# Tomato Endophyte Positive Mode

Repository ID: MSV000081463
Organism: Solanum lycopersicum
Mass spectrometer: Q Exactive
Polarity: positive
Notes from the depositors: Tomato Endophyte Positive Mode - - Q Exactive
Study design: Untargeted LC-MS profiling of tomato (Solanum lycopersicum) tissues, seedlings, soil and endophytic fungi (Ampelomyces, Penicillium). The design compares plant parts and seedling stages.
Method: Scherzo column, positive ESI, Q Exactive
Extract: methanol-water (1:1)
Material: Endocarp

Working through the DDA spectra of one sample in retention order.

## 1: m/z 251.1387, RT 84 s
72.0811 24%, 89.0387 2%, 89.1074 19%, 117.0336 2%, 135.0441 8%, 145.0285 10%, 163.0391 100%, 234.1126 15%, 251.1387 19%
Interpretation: Level 2: Caffeoyl putrescin | C13H18N2O3 | [M+H]+ | NCCCCNC(=O)C=Cc1ccc(O)c(O)c1. (Cinnamic acids and derivatives).
Peak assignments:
251.1387 C13H19N2O3+ (precursor)
234.1126 C13H16NO3+
163.0391 C9H7O3+ caffeoyl acylium
135.0441 C8H7O2+
117.0336 C8H5O+
89.1074 C4H13N2+
89.0387 C7H5+
72.0811 C4H10N+

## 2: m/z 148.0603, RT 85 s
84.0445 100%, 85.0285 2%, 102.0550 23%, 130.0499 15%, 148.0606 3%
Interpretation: Ion formula C5H10NO4+; adduct and structure open. Likely class: Carboxylic acids and derivatives. Possibly formed in the source. Confidence 1.00.
Peak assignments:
148.0606 C5H10NO4+ (precursor)
130.0499 C5H8NO3+
102.0550 C4H8NO2+
84.0445 C4H6NO+

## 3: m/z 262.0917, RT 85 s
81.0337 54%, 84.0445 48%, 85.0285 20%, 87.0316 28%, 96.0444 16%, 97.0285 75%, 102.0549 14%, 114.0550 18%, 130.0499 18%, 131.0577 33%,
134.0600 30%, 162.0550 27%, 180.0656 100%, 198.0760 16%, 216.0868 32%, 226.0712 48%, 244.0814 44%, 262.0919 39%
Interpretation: Ion formula C10H16NO7+; adduct and structure open. Confidence 0.94.
Peak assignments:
262.0919 C10H16NO7+ (precursor)
244.0814 C10H14NO6+
226.0712 C10H12NO5+
216.0868 C9H14NO5+
198.0760 C9H12NO4+
180.0656 C9H10NO3+
162.0550 C9H8NO2+
134.0600 C8H8NO+
130.0499 C5H8NO3+
114.0550 C5H8NO2+
102.0549 C4H8NO2+
97.0285 C5H5O2+
96.0444 C5H6NO+
85.0285 C4H5O2+
84.0445 C4H6NO+
81.0337 C5H5O+

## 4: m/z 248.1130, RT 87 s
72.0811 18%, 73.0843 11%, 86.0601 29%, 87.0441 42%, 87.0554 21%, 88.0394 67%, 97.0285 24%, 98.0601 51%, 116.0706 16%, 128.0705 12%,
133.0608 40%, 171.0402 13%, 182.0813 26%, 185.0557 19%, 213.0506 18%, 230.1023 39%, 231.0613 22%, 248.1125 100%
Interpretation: Ion formula C10H18NO6+; adduct and structure open. Confidence 0.94.
Peak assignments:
248.1125 C10H18NO6+ (precursor)
230.1023 C10H16NO5+
182.0813 C9H12NO3+
128.0705 C6H10NO2+
116.0706 C5H10NO2+
98.0601 C5H8NO+
97.0285 C5H5O2+
88.0394 C3H6NO2+
87.0441 C4H7O2+
86.0601 C4H8NO+
72.0811 C4H10N+

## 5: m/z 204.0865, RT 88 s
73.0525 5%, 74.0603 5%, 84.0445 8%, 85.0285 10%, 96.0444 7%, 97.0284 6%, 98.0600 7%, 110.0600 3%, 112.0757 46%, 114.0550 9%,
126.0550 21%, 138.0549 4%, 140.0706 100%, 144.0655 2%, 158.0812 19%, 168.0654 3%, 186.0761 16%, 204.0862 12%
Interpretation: Ion formula C8H14NO5+; adduct and structure open. Likely class: Carboxylic acids and derivatives. Confidence 1.00.
Peak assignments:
204.0862 C8H14NO5+ (precursor)
186.0761 C8H12NO4+
158.0812 C7H12NO3+
140.0706 C7H10NO2+
138.0549 C7H8NO2+
126.0550 C6H8NO2+
114.0550 C5H8NO2+
112.0757 C6H10NO+
98.0600 C5H8NO+
97.0284 C5H5O2+
96.0444 C5H6NO+
85.0285 C4H5O2+
84.0445 C4H6NO+
74.0603 C3H8NO+

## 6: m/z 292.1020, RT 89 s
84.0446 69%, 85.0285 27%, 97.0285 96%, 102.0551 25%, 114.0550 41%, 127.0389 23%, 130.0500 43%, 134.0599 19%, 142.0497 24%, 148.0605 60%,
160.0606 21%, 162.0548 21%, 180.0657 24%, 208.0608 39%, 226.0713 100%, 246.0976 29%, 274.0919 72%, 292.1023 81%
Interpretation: Ion formula C11H18NO8+; adduct and structure open. Likely class: Carboxylic acids and derivatives. Confidence 1.00.
Peak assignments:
292.1023 C11H18NO8+ (precursor)
274.0919 C11H16NO7+
246.0976 C10H16NO6+
226.0713 C10H12NO5+
208.0608 C10H10NO4+
180.0657 C9H10NO3+
162.0548 C9H8NO2+
160.0606 C6H10NO4+
148.0605 C5H10NO4+
142.0497 C6H8NO3+
134.0599 C8H8NO+
130.0500 C5H8NO3+
127.0389 C6H7O3+
114.0550 C5H8NO2+
102.0551 C4H8NO2+
97.0285 C5H5O2+
85.0285 C4H5O2+
84.0446 C4H6NO+

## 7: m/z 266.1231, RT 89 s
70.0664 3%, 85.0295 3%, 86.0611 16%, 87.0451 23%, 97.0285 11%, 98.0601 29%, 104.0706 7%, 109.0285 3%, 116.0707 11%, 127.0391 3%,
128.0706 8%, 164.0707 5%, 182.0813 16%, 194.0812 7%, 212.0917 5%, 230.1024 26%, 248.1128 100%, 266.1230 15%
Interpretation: Ion formula C10H20NO7+; adduct and structure open. Likely class: Carboxylic acids and derivatives. Confidence 1.00.
Peak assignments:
266.1230 C10H20NO7+ (precursor)
248.1128 C10H18NO6+
230.1024 C10H16NO5+
212.0917 C10H14NO4+
194.0812 C10H12NO3+
182.0813 C9H12NO3+
164.0707 C9H10NO2+
128.0706 C6H10NO2+
116.0707 C5H10NO2+
104.0706 C4H10NO2+
98.0601 C5H8NO+
97.0285 C5H5O2+

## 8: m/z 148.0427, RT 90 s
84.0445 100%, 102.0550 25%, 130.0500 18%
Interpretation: Ion formula C5H10NO2S+; adduct and structure open. Likely class: Carboxylic acids and derivatives. Confidence 1.00.
Peak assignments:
102.0550 C4H8NO2+
84.0445 C4H6NO+

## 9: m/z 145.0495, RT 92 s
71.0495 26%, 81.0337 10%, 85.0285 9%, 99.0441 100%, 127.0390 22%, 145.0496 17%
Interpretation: Ion formula C6H9O4+; adduct and structure open. Confidence 1.00.
Peak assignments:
145.0496 C6H9O4+ (precursor)
127.0390 C6H7O3+
99.0441 C5H7O2+
85.0285 C4H5O2+
81.0337 C5H5O+
71.0495 C4H7O+

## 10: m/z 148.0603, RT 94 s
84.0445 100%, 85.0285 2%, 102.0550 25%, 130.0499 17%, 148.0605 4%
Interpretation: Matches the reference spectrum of glutamic acid. Formula C5H9NO4, ion [M+H]+, structure NC(CCC(=O)O)C(=O)O. (Carboxylic acids and derivatives).
Peak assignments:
148.0605 C5H10NO4+ (precursor)
130.0499 C5H8NO3+
102.0550 C4H8NO2+
85.0285 C4H5O2+
84.0445 C4H6NO+

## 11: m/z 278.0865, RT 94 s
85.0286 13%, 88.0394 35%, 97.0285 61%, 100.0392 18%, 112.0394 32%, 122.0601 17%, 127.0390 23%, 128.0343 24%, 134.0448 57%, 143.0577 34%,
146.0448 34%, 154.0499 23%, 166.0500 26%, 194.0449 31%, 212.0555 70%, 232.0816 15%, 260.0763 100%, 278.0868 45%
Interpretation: Ion formula C10H16NO8+; adduct and structure open. Likely class: Carboxylic acids and derivatives. Confidence 0.98.
Peak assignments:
278.0868 C10H16NO8+ (precursor)
260.0763 C10H14NO7+
232.0816 C9H14NO6+
212.0555 C9H10NO5+
194.0449 C9H8NO4+
166.0500 C8H8NO3+
154.0499 C7H8NO3+
146.0448 C5H8NO4+
134.0448 C4H8NO4+
128.0343 C5H6NO3+
127.0390 C6H7O3+
122.0601 C7H8NO+
112.0394 C5H6NO2+
100.0392 C4H6NO2+
97.0285 C5H5O2+
88.0394 C3H6NO2+
85.0286 C4H5O2+

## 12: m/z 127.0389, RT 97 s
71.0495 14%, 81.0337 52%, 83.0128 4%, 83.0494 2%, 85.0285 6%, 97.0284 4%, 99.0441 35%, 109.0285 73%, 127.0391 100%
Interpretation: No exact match. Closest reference: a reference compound, Cc1cc(O)c(C)o1 ([M+H]+ 113.0597), shifted by +13.9793 (+O -H2). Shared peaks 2, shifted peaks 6. Formula C6H6O3, [M+H]+. Most simply CH2 oxidized to a carbonyl, position undetermined. The link is tentative. Possibly an in-source product of 11.
Peak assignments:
127.0391 C6H7O3+ (precursor)
109.0285 C6H5O2+
99.0441 C5H7O2+
85.0285 C4H5O2+
83.0128 C4H3O2+
81.0337 C5H5O+
71.0495 C4H7O+
